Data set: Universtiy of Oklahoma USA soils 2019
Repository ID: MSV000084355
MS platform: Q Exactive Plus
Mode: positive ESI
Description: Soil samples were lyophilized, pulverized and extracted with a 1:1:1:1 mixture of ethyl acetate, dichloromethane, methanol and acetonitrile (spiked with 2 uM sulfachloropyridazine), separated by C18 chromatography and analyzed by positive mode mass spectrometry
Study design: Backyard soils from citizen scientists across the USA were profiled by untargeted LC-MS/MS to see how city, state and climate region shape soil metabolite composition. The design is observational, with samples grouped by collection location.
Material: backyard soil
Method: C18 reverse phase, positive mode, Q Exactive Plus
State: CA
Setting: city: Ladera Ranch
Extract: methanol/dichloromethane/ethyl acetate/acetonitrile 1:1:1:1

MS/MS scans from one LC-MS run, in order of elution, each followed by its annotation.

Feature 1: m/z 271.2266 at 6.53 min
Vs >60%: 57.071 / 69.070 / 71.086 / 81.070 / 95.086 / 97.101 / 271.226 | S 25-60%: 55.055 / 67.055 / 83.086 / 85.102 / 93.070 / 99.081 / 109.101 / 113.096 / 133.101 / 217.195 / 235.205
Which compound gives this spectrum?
The ion is C16H31O3+.
Assigned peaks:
55.055 C4H7+
57.071 C4H9+
67.055 C5H7+
69.070 C5H9+
71.086 C5H11+
81.070 C6H9+
83.086 C6H11+
85.102 C6H13+
93.070 C7H9+
95.086 C7H11+
97.101 C7H13+
99.081 C6H11O+
109.101 C8H13+
113.096 C7H13O+
133.101 C10H13+
217.195 C16H25+ (3 H2O lost)
235.205 C16H27O+ (2 H2O lost)
271.226 precursor

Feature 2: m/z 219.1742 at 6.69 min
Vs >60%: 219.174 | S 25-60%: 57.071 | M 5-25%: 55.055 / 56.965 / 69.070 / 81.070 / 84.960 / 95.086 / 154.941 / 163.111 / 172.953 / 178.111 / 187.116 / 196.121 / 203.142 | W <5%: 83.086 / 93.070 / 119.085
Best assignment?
The ion is C15H23O+.
Assigned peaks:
55.055 C4H7+
57.071 C4H9+
69.070 C5H9+
81.070 C6H9+
83.086 C6H11+
93.070 C7H9+
95.086 C7H11+
119.085 C9H11+
163.111 C11H15O+ (C4H8 lost)
219.174 precursor

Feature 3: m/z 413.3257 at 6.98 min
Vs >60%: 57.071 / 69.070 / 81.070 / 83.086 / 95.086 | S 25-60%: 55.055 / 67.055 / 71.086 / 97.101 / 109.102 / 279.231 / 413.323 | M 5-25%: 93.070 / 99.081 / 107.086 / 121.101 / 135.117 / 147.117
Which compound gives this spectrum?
The ion is C24H45O5+.
Assigned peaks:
55.055 C4H7+
57.071 C4H9+
67.055 C5H7+
69.070 C5H9+
71.086 C5H11+
81.070 C6H9+
83.086 C6H11+
93.070 C7H9+
95.086 C7H11+
97.101 C7H13+
99.081 C6H11O+
107.086 C8H11+
109.102 C8H13+
121.101 C9H13+
135.117 C10H15+
147.117 C11H15+
413.323 precursor

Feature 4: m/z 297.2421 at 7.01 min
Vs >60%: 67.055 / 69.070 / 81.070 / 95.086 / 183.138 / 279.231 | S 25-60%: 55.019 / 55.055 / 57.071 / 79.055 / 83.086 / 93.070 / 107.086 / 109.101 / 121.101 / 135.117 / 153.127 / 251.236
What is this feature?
The ion is C18H33O3+.
Assigned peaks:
55.019 C3H3O+
55.055 C4H7+
57.071 C4H9+
67.055 C5H7+
69.070 C5H9+
79.055 C6H7+
81.070 C6H9+
83.086 C6H11+
93.070 C7H9+
95.086 C7H11+
107.086 C8H11+
109.101 C8H13+
121.101 C9H13+
135.117 C10H15+
153.127 C10H17O+
183.138 C11H19O2+

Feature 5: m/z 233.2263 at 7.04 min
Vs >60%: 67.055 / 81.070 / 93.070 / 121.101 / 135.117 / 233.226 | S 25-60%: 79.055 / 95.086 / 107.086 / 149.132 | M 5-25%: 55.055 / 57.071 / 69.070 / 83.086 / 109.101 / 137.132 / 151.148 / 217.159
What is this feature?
The ion is C17H29+.
Assigned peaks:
55.055 C4H7+
57.071 C4H9+
67.055 C5H7+
69.070 C5H9+
79.055 C6H7+
81.070 C6H9+
83.086 C6H11+
93.070 C7H9+
95.086 C7H11+
107.086 C8H11+
109.101 C8H13+
121.101 C9H13+
135.117 C10H15+ (C7H14 lost)
137.132 C10H17+ (C7H12 lost)
149.132 C11H17+ (C6H12 lost)
151.148 C11H19+ (C6H10 lost)
233.226 precursor

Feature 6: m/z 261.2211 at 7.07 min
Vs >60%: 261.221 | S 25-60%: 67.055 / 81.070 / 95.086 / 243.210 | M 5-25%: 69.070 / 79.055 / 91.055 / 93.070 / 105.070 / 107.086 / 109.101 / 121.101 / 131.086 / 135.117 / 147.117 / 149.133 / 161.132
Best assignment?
The ion is C18H29O+.
Assigned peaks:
67.055 C5H7+
69.070 C5H9+
79.055 C6H7+
81.070 C6H9+
91.055 C7H7+
93.070 C7H9+
95.086 C7H11+
105.070 C8H9+
107.086 C8H11+
109.101 C8H13+
121.101 C9H13+
131.086 C10H11+
135.117 C10H15+
147.117 C11H15+
149.133 C11H17+
161.132 C12H17+
243.210 C18H27+ (H2O lost)
261.221 precursor

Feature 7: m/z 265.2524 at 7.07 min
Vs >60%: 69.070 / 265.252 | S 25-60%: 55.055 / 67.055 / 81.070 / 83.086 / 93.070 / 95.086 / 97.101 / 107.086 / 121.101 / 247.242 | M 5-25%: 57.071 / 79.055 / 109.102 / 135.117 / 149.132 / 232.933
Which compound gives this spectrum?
The ion is C18H33O+. Class: Fatty Acyls.
Assigned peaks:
55.055 C4H7+
57.071 C4H9+
67.055 C5H7+
69.070 C5H9+
79.055 C6H7+
81.070 C6H9+
83.086 C6H11+
93.070 C7H9+
95.086 C7H11+
97.101 C7H13+
107.086 C8H11+
109.102 C8H13+
121.101 C9H13+
135.117 C10H15+
149.132 C11H17+
247.242 C18H31+ (H2O lost)
265.252 precursor

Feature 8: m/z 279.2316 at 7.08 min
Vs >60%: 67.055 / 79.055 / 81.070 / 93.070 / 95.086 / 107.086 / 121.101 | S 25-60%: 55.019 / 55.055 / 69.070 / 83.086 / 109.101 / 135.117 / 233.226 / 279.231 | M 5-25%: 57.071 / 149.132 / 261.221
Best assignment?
The ion is C18H31O2+. Class: Fatty Acyls. May be an in-source fragment of 4.
Assigned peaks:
55.019 C3H3O+
55.055 C4H7+
57.071 C4H9+
67.055 C5H7+
69.070 C5H9+
79.055 C6H7+
81.070 C6H9+
83.086 C6H11+
93.070 C7H9+
95.086 C7H11+
107.086 C8H11+
109.101 C8H13+
121.101 C9H13+
135.117 C10H15+
149.132 C11H17+
233.226 C17H29+ (CH2O2 lost)
279.231 precursor

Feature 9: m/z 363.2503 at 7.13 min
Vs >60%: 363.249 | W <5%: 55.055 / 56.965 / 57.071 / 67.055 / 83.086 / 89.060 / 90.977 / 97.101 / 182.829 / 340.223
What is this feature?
The ion is C20H36NaO4+. Another ion of the same compound would help confirm this.
Assigned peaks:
55.055 C4H7+
57.071 C4H9+
67.055 C5H7+
83.086 C6H11+
97.101 C7H13+
363.249 precursor

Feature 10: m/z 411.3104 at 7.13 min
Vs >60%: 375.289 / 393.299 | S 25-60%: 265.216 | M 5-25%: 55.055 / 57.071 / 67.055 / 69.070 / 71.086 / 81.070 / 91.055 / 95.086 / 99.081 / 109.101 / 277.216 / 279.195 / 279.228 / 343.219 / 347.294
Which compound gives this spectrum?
The ion is C24H43O5+.
Assigned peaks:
55.055 C4H7+
57.071 C4H9+
67.055 C5H7+
69.070 C5H9+
71.086 C5H11+
81.070 C6H9+
91.055 C7H7+
95.086 C7H11+
99.081 C6H11O+
109.101 C8H13+
265.216 C17H29O2+
277.216 C18H29O2+
279.195 C17H27O3+
347.294 C23H39O2+ (CH2O2 + H2O lost)
375.289 C24H39O3+ (2 H2O lost)
393.299 C24H41O4+ (H2O lost)

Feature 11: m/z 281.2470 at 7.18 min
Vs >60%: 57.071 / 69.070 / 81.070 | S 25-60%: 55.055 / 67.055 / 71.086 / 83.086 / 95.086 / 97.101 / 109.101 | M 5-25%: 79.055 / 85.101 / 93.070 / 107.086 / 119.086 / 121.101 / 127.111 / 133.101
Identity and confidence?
The ion is C18H33O2+. Class: Fatty Acyls.
Assigned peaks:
55.055 C4H7+
57.071 C4H9+
67.055 C5H7+
69.070 C5H9+
71.086 C5H11+
79.055 C6H7+
81.070 C6H9+
83.086 C6H11+
85.101 C6H13+
93.070 C7H9+
95.086 C7H11+
97.101 C7H13+
107.086 C8H11+
109.101 C8H13+
119.086 C9H11+
121.101 C9H13+
127.111 C8H15O+
133.101 C10H13+

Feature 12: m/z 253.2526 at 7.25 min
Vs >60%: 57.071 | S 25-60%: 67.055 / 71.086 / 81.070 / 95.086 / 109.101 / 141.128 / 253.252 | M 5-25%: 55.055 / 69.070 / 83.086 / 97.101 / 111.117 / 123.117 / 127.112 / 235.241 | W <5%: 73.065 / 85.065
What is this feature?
The ion is C17H33O+. Class: Fatty Acyls.
Assigned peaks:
55.055 C4H7+
57.071 C4H9+
67.055 C5H7+
69.070 C5H9+
71.086 C5H11+
81.070 C6H9+
83.086 C6H11+
95.086 C7H11+
97.101 C7H13+
109.101 C8H13+
111.117 C8H15+
123.117 C9H15+
127.112 C8H15O+
141.128 C9H17O+
253.252 precursor

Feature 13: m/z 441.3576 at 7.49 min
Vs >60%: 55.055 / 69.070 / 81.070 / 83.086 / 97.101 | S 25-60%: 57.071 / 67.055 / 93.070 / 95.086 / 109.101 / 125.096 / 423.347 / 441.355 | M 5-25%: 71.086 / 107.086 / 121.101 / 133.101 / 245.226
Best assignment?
Tentative composition C26H49O5+.
Assigned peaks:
55.055 C4H7+
57.071 C4H9+
67.055 C5H7+
69.070 C5H9+
71.086 C5H11+
81.070 C6H9+
83.086 C6H11+
93.070 C7H9+
95.086 C7H11+
97.101 C7H13+
107.086 C8H11+
109.101 C8H13+
121.101 C9H13+
125.096 C8H13O+
133.101 C10H13+
423.347 C26H47O4+ (H2O lost)
441.355 precursor

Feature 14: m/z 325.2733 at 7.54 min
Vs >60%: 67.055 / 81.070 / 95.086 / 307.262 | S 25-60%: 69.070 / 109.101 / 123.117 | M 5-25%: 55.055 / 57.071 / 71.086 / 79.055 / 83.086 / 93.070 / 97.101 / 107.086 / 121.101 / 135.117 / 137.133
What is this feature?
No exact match. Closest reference: FA 18:2;O ([M+H]+ 297.2424), shifted by +28.0313 (+C2H4). Likely C20H36O3, observed as [M+H]+. Most simply C2H4 more (chain two carbons longer, or two methyls), position undetermined. Treat the relationship as a lead only.
Assigned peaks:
55.055 C4H7+
57.071 C4H9+
67.055 C5H7+
69.070 C5H9+
71.086 C5H11+
79.055 C6H7+
81.070 C6H9+
83.086 C6H11+
93.070 C7H9+
95.086 C7H11+
97.101 C7H13+
107.086 C8H11+
109.101 C8H13+
121.101 C9H13+
123.117 C9H15+
135.117 C10H15+
137.133 C10H17+

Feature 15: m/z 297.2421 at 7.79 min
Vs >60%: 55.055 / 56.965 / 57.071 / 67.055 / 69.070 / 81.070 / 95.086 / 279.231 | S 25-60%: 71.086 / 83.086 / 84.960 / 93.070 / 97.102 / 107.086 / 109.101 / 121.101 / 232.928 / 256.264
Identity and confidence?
The ion is C18H33O3+. Another ion of the same compound would help confirm this.
Assigned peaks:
55.055 C4H7+
57.071 C4H9+
67.055 C5H7+
69.070 C5H9+
71.086 C5H11+
81.070 C6H9+
83.086 C6H11+
93.070 C7H9+
95.086 C7H11+
97.102 C7H13+
107.086 C8H11+
109.101 C8H13+
121.101 C9H13+

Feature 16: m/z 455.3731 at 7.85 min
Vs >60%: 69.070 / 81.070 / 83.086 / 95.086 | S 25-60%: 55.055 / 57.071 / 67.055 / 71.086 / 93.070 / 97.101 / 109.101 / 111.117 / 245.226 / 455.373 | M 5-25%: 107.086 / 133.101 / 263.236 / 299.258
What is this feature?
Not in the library, but it fragments like MG 24:1 offset by +13.9793 = +O -H2. That gives C27H50O5 ([M+H]+). Most simply CH2 oxidized to a carbonyl, position undetermined. The scaffold is a hypothesis.
Assigned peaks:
55.055 C4H7+
57.071 C4H9+
67.055 C5H7+
69.070 C5H9+
71.086 C5H11+
81.070 C6H9+
83.086 C6H11+
93.070 C7H9+
95.086 C7H11+
97.101 C7H13+
107.086 C8H11+
109.101 C8H13+
111.117 C8H15+
133.101 C10H13+
455.373 precursor

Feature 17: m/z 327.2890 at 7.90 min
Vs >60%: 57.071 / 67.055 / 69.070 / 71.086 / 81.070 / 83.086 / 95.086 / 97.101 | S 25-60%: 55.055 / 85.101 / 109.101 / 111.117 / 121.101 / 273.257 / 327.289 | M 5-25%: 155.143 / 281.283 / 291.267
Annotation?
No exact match. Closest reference: 9,10-Dihydroxystearic acid, CCCCCCCCC(O)C(O)CCCCCCCC(=O)O ([M+H-H2O]+ 299.2581), shifted by +28.0313 (+C2H4). That gives C20H39O3+. Suggests C2H4 more (chain two carbons longer, or two methyls). Treat the relationship as a lead only.
Assigned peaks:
55.055 C4H7+
57.071 C4H9+
67.055 C5H7+
69.070 C5H9+
71.086 C5H11+
81.070 C6H9+
83.086 C6H11+
85.101 C6H13+
95.086 C7H11+
97.101 C7H13+
109.101 C8H13+
111.117 C8H15+
155.143 C10H19O+
273.257 C20H33+ (3 H2O lost)
327.289 precursor

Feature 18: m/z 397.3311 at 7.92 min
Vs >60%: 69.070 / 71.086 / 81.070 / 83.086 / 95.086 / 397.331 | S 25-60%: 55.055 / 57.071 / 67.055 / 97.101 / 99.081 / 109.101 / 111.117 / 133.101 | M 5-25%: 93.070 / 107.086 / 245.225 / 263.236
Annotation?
The ion is C24H45O4+. Class: Fatty Acyls.
Assigned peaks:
55.055 C4H7+
57.071 C4H9+
67.055 C5H7+
69.070 C5H9+
71.086 C5H11+
81.070 C6H9+
83.086 C6H11+
93.070 C7H9+
95.086 C7H11+
97.101 C7H13+
99.081 C6H11O+
107.086 C8H11+
109.101 C8H13+
111.117 C8H15+
133.101 C10H13+
397.331 precursor

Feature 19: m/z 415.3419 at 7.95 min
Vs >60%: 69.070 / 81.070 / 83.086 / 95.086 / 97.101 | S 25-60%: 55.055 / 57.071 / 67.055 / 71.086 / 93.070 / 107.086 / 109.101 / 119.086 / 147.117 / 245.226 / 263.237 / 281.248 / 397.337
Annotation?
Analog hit: Nephromopsic acid | CCCCCCCCCCCCCC1OC(=O)C(C)C1C(=O)O | [M+CH3OH+H]+ | delta +56.0626 | +C4H8. So [M+CH3OH+H]+ of C23H42O4. Suggests C4H8 more (longer chain). The scaffold is a hypothesis.
Assigned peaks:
55.055 C4H7+
57.071 C4H9+
67.055 C5H7+
69.070 C5H9+
71.086 C5H11+
81.070 C6H9+
83.086 C6H11+
93.070 C7H9+
95.086 C7H11+
97.101 C7H13+
107.086 C8H11+
109.101 C8H13+
119.086 C9H11+
147.117 C11H15+
281.248 C18H33O2+

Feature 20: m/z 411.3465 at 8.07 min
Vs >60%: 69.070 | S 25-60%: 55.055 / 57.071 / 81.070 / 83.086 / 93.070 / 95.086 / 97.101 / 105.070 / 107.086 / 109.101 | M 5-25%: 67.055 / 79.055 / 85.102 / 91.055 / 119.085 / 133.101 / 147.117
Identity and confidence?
The ion is C25H47O4+.
Assigned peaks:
55.055 C4H7+
57.071 C4H9+
67.055 C5H7+
69.070 C5H9+
79.055 C6H7+
81.070 C6H9+
83.086 C6H11+
85.102 C6H13+
91.055 C7H7+
93.070 C7H9+
95.086 C7H11+
97.101 C7H13+
105.070 C8H9+
107.086 C8H11+
109.101 C8H13+
119.085 C9H11+
133.101 C10H13+
147.117 C11H15+

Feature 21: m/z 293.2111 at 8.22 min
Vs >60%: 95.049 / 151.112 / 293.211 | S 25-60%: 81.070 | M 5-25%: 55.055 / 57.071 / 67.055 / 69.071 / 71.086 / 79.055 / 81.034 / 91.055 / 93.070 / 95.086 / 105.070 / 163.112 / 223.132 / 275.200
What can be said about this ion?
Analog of FA 18:3;O; mass difference -2.0157, -H2. So [M+H]+ of C18H28O3. The scaffold is a hypothesis.
Assigned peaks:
55.055 C4H7+
57.071 C4H9+
67.055 C5H7+
69.071 C5H9+
71.086 C5H11+
79.055 C6H7+
81.034 C5H5O+
81.070 C6H9+
91.055 C7H7+
93.070 C7H9+
95.049 C6H7O+
95.086 C7H11+
105.070 C8H9+
151.112 C10H15O+
163.112 C11H15O+
275.200 C18H27O2+ (H2O lost)
293.211 precursor

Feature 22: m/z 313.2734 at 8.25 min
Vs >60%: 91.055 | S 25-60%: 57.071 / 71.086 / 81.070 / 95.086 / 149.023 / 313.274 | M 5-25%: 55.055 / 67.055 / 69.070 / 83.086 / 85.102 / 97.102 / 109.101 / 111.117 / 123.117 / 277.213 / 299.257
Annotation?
The ion is C19H37O3+.
Assigned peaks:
55.055 C4H7+
57.071 C4H9+
67.055 C5H7+
69.070 C5H9+
71.086 C5H11+
81.070 C6H9+
83.086 C6H11+
85.102 C6H13+
91.055 C7H7+
95.086 C7H11+
97.102 C7H13+
109.101 C8H13+
111.117 C8H15+
123.117 C9H15+
313.274 precursor

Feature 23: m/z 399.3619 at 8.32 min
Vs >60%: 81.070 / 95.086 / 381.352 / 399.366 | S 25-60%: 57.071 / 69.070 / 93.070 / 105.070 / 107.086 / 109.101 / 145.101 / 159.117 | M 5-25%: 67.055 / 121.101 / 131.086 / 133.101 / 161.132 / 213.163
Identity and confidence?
C28H46O, [M+H]+: Brassicasterol or an isomer (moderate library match). CC(C)C(C)C=CC(C)C1CCC2C3CC=C4CC(O)CCC4(C)C3CCC12C. (Lipids and lipid-like molecules / Steroids and steroid derivatives).
Assigned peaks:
57.071 C4H9+
81.070 C6H9+
93.070 C7H9+
95.086 C7H11+
107.086 C8H11+
121.101 C9H13+
131.086 C10H11+
133.101 C10H13+
145.101 C11H13+
159.117 C12H15+
161.132 C12H17+
213.163 C16H21+
381.352 C28H45+ (H2O lost)
399.366 precursor

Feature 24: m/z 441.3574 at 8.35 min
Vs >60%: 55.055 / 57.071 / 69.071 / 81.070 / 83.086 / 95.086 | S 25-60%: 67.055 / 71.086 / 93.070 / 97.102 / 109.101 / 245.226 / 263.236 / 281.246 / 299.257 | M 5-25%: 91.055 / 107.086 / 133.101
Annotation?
Tentative composition C26H49O5+.
Assigned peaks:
55.055 C4H7+
57.071 C4H9+
67.055 C5H7+
69.071 C5H9+
71.086 C5H11+
81.070 C6H9+
83.086 C6H11+
91.055 C7H7+
93.070 C7H9+
95.086 C7H11+
97.102 C7H13+
107.086 C8H11+
109.101 C8H13+
133.101 C10H13+

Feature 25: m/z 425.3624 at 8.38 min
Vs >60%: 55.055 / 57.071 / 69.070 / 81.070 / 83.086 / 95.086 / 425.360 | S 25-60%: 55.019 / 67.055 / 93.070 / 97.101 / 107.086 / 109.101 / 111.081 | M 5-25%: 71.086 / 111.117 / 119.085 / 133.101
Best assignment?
Level 3: related to MG 24:1, with -CH4 (-16.0313 Da). That gives C26H48O4 ([M+H]+). The link is tentative.
Assigned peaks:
55.019 C3H3O+
55.055 C4H7+
57.071 C4H9+
67.055 C5H7+
69.070 C5H9+
71.086 C5H11+
81.070 C6H9+
83.086 C6H11+
93.070 C7H9+
95.086 C7H11+
97.101 C7H13+
107.086 C8H11+
109.101 C8H13+
111.081 C7H11O+
111.117 C8H15+
119.085 C9H11+
133.101 C10H13+
425.360 precursor

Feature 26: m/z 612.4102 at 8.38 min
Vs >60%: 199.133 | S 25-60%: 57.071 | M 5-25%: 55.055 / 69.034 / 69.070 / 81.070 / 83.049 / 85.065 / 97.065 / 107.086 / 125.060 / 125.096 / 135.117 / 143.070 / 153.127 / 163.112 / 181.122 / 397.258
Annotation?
Likely formula C33H54O9 ([M+NH4]+, ion C33H58NO9+). Class: Macrolides and analogues.
Assigned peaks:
55.055 C4H7+
57.071 C4H9+
69.034 C4H5O+
69.070 C5H9+
81.070 C6H9+
83.049 C5H7O+
85.065 C5H9O+
97.065 C6H9O+
107.086 C8H11+
125.060 C7H9O2+
125.096 C8H13O+
135.117 C10H15+
143.070 C7H11O3+
153.127 C10H17O+
163.112 C11H15O+
181.122 C11H17O2+
199.133 C11H19O3+
397.258 C22H37O6+
Chance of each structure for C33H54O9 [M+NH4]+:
0.16 CCC1CC2CCC(O2)C(C)C(=O)OC(CC)CC2CCC(O2)C(C)C(=O)OC(CC)CC2CCC(O2)C(C)C(=O)O1 (in silico)
0.84 none of these

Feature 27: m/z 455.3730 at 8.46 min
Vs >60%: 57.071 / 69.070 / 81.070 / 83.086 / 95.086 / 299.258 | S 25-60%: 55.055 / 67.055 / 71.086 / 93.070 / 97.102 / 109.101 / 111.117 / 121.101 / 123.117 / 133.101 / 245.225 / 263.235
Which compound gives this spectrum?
The ion is C27H51O5+. Another ion of the same compound would help confirm this.
Assigned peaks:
55.055 C4H7+
57.071 C4H9+
67.055 C5H7+
69.070 C5H9+
71.086 C5H11+
81.070 C6H9+
83.086 C6H11+
93.070 C7H9+
95.086 C7H11+
97.102 C7H13+
109.101 C8H13+
111.117 C8H15+
121.101 C9H13+
123.117 C9H15+
133.101 C10H13+
299.258 C18H35O3+

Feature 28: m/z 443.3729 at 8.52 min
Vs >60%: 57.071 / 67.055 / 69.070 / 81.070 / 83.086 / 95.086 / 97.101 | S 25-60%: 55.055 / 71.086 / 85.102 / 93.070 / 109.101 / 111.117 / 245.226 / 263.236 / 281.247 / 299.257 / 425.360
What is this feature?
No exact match. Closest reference: Nephromopsic acid, CCCCCCCCCCCCCC1OC(=O)C(C)C1C(=O)O ([M+CH3OH+H]+ 359.2792), shifted by +84.0939 (+C6H12). Formula C25H46O4, [M+CH3OH+H]+. Likely change: C6H12 more (longer chain). The scaffold is a hypothesis.
Assigned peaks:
55.055 C4H7+
57.071 C4H9+
67.055 C5H7+
69.070 C5H9+
71.086 C5H11+
81.070 C6H9+
83.086 C6H11+
93.070 C7H9+
95.086 C7H11+
97.101 C7H13+
109.101 C8H13+
111.117 C8H15+
281.247 C18H33O2+

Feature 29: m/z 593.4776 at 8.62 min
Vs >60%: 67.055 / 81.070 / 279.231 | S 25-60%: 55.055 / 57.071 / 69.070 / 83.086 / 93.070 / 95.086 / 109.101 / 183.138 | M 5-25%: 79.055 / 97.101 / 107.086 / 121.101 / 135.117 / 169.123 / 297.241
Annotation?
The ion is C36H65O6+.
Assigned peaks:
55.055 C4H7+
57.071 C4H9+
67.055 C5H7+
69.070 C5H9+
79.055 C6H7+
81.070 C6H9+
83.086 C6H11+
93.070 C7H9+
95.086 C7H11+
97.101 C7H13+
107.086 C8H11+
109.101 C8H13+
121.101 C9H13+
135.117 C10H15+
169.123 C10H17O2+
183.138 C11H19O2+
279.231 C18H31O2+
